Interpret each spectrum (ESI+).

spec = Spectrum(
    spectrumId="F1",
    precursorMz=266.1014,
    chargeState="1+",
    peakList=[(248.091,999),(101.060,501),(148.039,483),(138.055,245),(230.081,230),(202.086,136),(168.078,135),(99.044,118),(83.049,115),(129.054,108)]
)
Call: Ion C13H16NO5+, likely [M+H]+ of C13H15NO5; structure open. Confidence 0.85. tR 2.7 min.
Peak assignments: m/z 83.049 C5H7O+ | m/z 99.044 C5H7O2+ | m/z 101.060 C5H9O2+ | m/z 129.054 C6H9O3+ | m/z 138.055 C7H8NO2+ | m/z 148.039 C8H6NO2+ | m/z 168.078 C9H12O3+• | m/z 202.086 C12H12NO2+ (loss of CH2O2 + H2O) | m/z 230.081 C13H12NO3+ (loss of 2 H2O) | m/z 248.091 C13H14NO4+ (loss of H2O)

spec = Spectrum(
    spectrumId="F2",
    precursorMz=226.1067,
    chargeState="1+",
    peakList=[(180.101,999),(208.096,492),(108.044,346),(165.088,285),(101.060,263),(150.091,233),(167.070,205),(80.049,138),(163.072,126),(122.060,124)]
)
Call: Ion C11H16NO4+, likely [M+H]+ of C11H15NO4; structure open. Confidence 0.99. tR 2.7 min.
Peak assignments: m/z 80.049 C5H6N+ | m/z 101.060 C5H9O2+ | m/z 108.044 C6H6NO+ | m/z 122.060 C7H8NO+ | m/z 150.091 C9H12NO+ (loss of C2H4O3) | m/z 167.070 C9H11O3+ (loss of C2H5NO) | m/z 180.101 C10H14NO2+ (loss of CH2O2) | m/z 208.096 C11H14NO3+ (loss of H2O)
Ranked candidates for C11H15NO4 [M+H]+: 5-[2-formyl-5-(hydroxymethyl)pyrrol-1-yl]pentanoic acid, O=Cc1ccc(CO)n1CCCCC(=O)O (in silico) 0.11 | something else 0.89

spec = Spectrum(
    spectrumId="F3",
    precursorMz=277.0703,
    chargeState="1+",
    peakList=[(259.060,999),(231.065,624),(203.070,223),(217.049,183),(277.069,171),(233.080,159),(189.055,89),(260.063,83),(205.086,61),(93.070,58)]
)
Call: Ion C14H13O6+, likely [M+H]+ of C14H12O6; structure open. Confidence 0.94. tR 2.5 min.
Peak assignments: m/z 93.070 C7H9+ | m/z 189.055 C11H9O3+ (loss of C3H4O3) | m/z 203.070 C12H11O3+ (loss of C2H2O3) | m/z 205.086 C12H13O3+ (loss of C2O3) | m/z 217.049 C12H9O4+ (loss of C2H4O2) | m/z 231.065 C13H11O4+ (loss of CH2O2) | m/z 233.080 C13H13O4+ (loss of CO2) | m/z 259.060 C14H11O5+ (loss of H2O) | m/z 277.069 C14H13O6+ precursor

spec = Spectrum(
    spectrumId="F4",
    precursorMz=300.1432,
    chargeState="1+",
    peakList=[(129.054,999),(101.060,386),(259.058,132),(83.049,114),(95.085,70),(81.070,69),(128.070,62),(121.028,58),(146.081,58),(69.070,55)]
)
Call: Ion C14H22NO6+, likely [M+NH4]+ of C14H18O6; structure open. Confidence 0.98. tR 2.3 min.
Peak assignments: m/z 69.070 C5H9+ | m/z 81.070 C6H9+ | m/z 83.049 C5H7O+ | m/z 95.085 C7H11+ | m/z 101.060 C5H9O2+ | m/z 121.028 C7H5O2+ | m/z 129.054 C6H9O3+

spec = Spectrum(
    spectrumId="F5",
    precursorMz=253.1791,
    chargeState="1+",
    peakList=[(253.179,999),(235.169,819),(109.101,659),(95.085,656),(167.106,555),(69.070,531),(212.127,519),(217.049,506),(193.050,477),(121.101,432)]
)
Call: Ion formula C15H25O3+; adduct and structure open. Confidence 1.00. tR 2.3 min.
Peak assignments: m/z 69.070 C5H9+ | m/z 95.085 C7H11+ | m/z 109.101 C8H13+ | m/z 167.106 C10H15O2+ (loss of C5H10O) | m/z 235.169 C15H23O2+ (loss of H2O) | m/z 253.179 C15H25O3+ precursor

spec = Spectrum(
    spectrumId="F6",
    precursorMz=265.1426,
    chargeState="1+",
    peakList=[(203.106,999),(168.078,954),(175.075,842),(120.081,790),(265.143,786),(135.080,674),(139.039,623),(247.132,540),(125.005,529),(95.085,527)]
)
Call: Level 4: C15H21O4+. tR 2.6 min.
Peak assignments: m/z 95.085 C7H11+ | m/z 135.080 C9H11O+ | m/z 139.039 C7H7O3+ | m/z 168.078 C9H12O3+• | m/z 175.075 C11H11O2+ (loss of C4H10O2) | m/z 203.106 C13H15O2+ (loss of C2H6O2) | m/z 247.132 C15H19O3+ (loss of H2O) | m/z 265.143 C15H21O4+ precursor

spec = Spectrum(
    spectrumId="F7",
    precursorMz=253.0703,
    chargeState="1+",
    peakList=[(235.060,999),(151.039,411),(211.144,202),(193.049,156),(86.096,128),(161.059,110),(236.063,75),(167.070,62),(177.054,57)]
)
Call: Level 4: C12H12O6 | [M+H]+. tR 2.8 min.
Peak assignments: m/z 151.039 C8H7O3+ | m/z 161.059 C10H9O2+ (loss of C2H4O4) | m/z 167.070 C9H11O3+ (loss of C3H2O3) | m/z 177.054 C10H9O3+ (loss of C2H4O3) | m/z 193.049 C10H9O4+ (loss of C2H4O2) | m/z 235.060 C12H11O5+ (loss of H2O)

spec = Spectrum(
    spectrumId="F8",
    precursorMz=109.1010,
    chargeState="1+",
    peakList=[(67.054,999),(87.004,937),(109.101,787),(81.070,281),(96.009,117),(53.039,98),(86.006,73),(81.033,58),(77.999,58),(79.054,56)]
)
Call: Ion formula C8H13+; adduct and structure open. Confidence 1.00. tR 2.6 min.
Peak assignments: m/z 53.039 C4H5+ (loss of C4H8) | m/z 67.054 C5H7+ (loss of C3H6) | m/z 79.054 C6H7+ (loss of C2H6) | m/z 81.070 C6H9+ (loss of C2H4) | m/z 109.101 C8H13+ precursor

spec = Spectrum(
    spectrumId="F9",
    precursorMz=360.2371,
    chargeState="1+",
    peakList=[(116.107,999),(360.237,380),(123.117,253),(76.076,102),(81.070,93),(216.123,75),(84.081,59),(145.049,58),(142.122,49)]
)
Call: Ion C18H34NO6+, likely [M+H]+ of C18H33NO6; structure open. Confidence 0.95. tR 2.3 min.
Peak assignments: m/z 76.076 C3H10NO+ | m/z 81.070 C6H9+ | m/z 84.081 C5H10N+ | m/z 116.107 C6H14NO+ | m/z 123.117 C9H15+ | m/z 142.122 C8H16NO+ | m/z 145.049 C6H9O4+ | m/z 216.123 C10H18NO4+ | m/z 360.237 C18H34NO6+ precursor

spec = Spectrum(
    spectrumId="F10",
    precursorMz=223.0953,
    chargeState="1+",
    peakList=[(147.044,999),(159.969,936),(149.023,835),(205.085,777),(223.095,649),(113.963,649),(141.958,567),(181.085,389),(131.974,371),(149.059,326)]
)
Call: Ion C12H15O4+, likely [M+H]+ of C12H14O4; structure open. Confidence 0.98. tR 2.3 min.
Peak assignments: m/z 147.044 C9H7O2+ (loss of C3H8O2) | m/z 149.023 C8H5O3+ (loss of C4H10O) | m/z 149.059 C9H9O2+ (loss of C3H6O2) | m/z 181.085 C10H13O3+ (loss of C2H2O) | m/z 205.085 C12H13O3+ (loss of H2O) | m/z 223.095 C12H15O4+ precursor

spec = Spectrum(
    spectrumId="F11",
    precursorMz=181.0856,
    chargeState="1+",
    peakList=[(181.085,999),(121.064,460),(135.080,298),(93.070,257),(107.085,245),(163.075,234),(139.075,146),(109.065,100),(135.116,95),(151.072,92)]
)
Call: Ion formula C10H13O3+; adduct and structure open. Confidence 1.00. tR 2.7 min.
Peak assignments: m/z 93.070 C7H9+ (loss of C3H4O3) | m/z 107.085 C8H11+ (loss of C2H2O3) | m/z 109.065 C7H9O+ (loss of C3H4O2) | m/z 121.064 C8H9O+ (loss of C2H4O2) | m/z 135.080 C9H11O+ (loss of CH2O2) | m/z 139.075 C8H11O2+ (loss of C2H2O) | m/z 163.075 C10H11O2+ (loss of H2O) | m/z 181.085 C10H13O3+ precursor

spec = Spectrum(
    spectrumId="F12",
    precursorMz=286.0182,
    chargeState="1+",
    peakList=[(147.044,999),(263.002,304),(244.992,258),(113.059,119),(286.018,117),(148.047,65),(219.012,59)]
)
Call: No annotation. tR 2.7 min.

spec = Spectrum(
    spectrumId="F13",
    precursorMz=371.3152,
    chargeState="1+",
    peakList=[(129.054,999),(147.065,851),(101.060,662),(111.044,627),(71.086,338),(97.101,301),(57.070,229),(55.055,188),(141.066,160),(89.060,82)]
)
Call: Tentative: Di(2-ethylhexyl) adipate (C22H42O4, [M+H]+), CCCCC(CC)COC(=O)CCCCC(=O)OCC(CC)CCCC, or a close isomer. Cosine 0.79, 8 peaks. tR 2.3 min.
Peak assignments: m/z 55.055 C4H7+ | m/z 57.070 C4H9+ | m/z 71.086 C5H11+ | m/z 101.060 C5H9O2+ | m/z 111.044 C6H7O2+ | m/z 129.054 C6H9O3+ | m/z 147.065 C6H11O4+

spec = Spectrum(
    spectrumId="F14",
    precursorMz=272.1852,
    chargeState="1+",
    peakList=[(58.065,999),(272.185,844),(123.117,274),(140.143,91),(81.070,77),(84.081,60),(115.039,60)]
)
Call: Ion C14H26NO4+, likely [M+H]+ of C14H25NO4; structure open. Confidence 0.97. tR 2.4 min.
Peak assignments: m/z 58.065 C3H8N+ | m/z 81.070 C6H9+ | m/z 84.081 C5H10N+ | m/z 115.039 C5H7O3+ | m/z 123.117 C9H15+ | m/z 140.143 C9H18N+ | m/z 272.185 C14H26NO4+ precursor
Ranked candidates for C14H25NO4 [M+H]+: COC(=O)CCC(=O)OC1CC(C)(C)NC(C)(C)C1 0.25 | CC1(C)CC(OC(=O)CCCC(=O)O)CC(C)(C)N1 0.23 | CC(CC(=O)OC1CC(C)(C)NC(C)(C)C1)C(=O)O 0.04 | something else 0.48

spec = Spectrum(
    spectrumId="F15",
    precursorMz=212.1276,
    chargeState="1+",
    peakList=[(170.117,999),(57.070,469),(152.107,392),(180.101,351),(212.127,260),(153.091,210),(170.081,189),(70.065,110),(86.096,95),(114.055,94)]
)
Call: Ion formula C11H18NO3+; adduct and structure open. Confidence 1.00. tR 2.6 min.
Peak assignments: m/z 57.070 C4H9+ | m/z 70.065 C4H8N+ | m/z 86.096 C5H12N+ | m/z 114.055 C5H8NO2+ (loss of C6H10O) | m/z 152.107 C9H14NO+ (loss of C2H4O2) | m/z 153.091 C9H13O2+ (loss of C2H5NO) | m/z 170.081 C8H12NO3+ (loss of C3H6) | m/z 170.117 C9H16NO2+ (loss of C2H2O) | m/z 180.101 C10H14NO2+ (loss of CH4O) | m/z 212.127 C11H18NO3+ precursor

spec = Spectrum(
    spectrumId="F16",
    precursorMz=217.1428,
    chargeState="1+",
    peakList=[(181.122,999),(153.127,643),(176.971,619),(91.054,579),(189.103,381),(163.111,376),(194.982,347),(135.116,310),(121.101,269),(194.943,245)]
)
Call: Ion formula C11H21O4+; adduct and structure open. Confidence 0.99. tR 2.5 min.
Peak assignments: m/z 91.054 C7H7+ | m/z 135.116 C10H15+ (loss of CH6O4) | m/z 153.127 C10H17O+ (loss of CH2O2 + H2O) | m/z 163.111 C11H15O+ (loss of 3 H2O) | m/z 181.122 C11H17O2+ (loss of 2 H2O)
Ranked candidates for C11H20O4 [M+H]+: Undecanedioic acid, O=C(O)CCCCCCCCCC(=O)O 0.07 | VB-E, CC(C)CCC(O)C1C(=O)OCC1CO 0.05 | something else 0.88

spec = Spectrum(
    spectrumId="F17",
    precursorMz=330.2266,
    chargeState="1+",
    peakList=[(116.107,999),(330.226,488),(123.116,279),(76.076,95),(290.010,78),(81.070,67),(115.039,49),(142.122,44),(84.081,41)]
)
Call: Ion C17H32NO5+, likely [M+H]+ of C17H31NO5; structure open. Confidence 0.96. tR 2.8 min.
Peak assignments: m/z 76.076 C3H10NO+ | m/z 81.070 C6H9+ | m/z 84.081 C5H10N+ | m/z 115.039 C5H7O3+ | m/z 116.107 C6H14NO+ | m/z 123.116 C9H15+ | m/z 142.122 C8H16NO+ | m/z 330.226 C17H32NO5+ precursor
Ranked candidates for C17H31NO5 [M+H]+: COCCN1C(C)(C)CC(OC(=O)CCCC(=O)O)CC1(C)C (in silico) 0.09 | COCCN1C(C)(C)CC(OC(=O)CCC(=O)OC)CC1(C)C (in silico) 0.06 | something else 0.85

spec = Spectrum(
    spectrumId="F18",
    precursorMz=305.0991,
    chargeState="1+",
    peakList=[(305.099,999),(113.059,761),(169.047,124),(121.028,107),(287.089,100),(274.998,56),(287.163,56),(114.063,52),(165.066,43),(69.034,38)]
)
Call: Ion C14H18NaO6+, likely [M+Na]+ of C14H18O6; structure open. Confidence 0.90. tR 2.3 min.
Peak assignments: m/z 69.034 C4H5O+ | m/z 113.059 C6H9O2+ | m/z 121.028 C7H5O2+ | m/z 169.047 C6H10NaO4+ | m/z 287.089 C14H16NaO5+ (loss of H2O) | m/z 305.099 C14H18NaO6+ precursor

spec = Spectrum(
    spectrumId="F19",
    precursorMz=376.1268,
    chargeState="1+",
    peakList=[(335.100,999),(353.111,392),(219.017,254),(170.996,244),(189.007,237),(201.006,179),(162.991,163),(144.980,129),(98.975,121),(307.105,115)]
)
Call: No confident match or formula. tR 2.5 min.

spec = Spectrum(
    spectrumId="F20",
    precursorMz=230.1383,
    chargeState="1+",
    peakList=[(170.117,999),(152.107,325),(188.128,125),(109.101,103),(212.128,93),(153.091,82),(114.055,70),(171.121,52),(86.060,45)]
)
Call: Ion formula C11H20NO4+; adduct and structure open. Confidence 1.00. tR 2.5 min.
Peak assignments: m/z 86.060 C4H8NO+ | m/z 109.101 C8H13+ | m/z 114.055 C5H8NO2+ | m/z 152.107 C9H14NO+ (loss of C2H6O3) | m/z 153.091 C9H13O2+ (loss of C2H7NO2) | m/z 170.117 C9H16NO2+ (loss of C2H4O2) | m/z 188.128 C9H18NO3+ (loss of C2H2O) | m/z 212.128 C11H18NO3+ (loss of H2O)

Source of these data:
Organism: Alternaria
Mass spectrometer: Q Exactive
Study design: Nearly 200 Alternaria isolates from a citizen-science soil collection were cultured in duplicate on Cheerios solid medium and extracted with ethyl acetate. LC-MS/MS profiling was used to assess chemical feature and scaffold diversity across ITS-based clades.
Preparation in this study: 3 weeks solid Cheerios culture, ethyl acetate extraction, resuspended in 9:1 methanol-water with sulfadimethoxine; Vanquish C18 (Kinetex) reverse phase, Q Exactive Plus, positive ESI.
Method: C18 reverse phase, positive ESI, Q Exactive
Time: 3 weeks
Material: fungal culture extract
Extract: ethyl acetate
Title: Chemical and Genetic Fungal Diversity
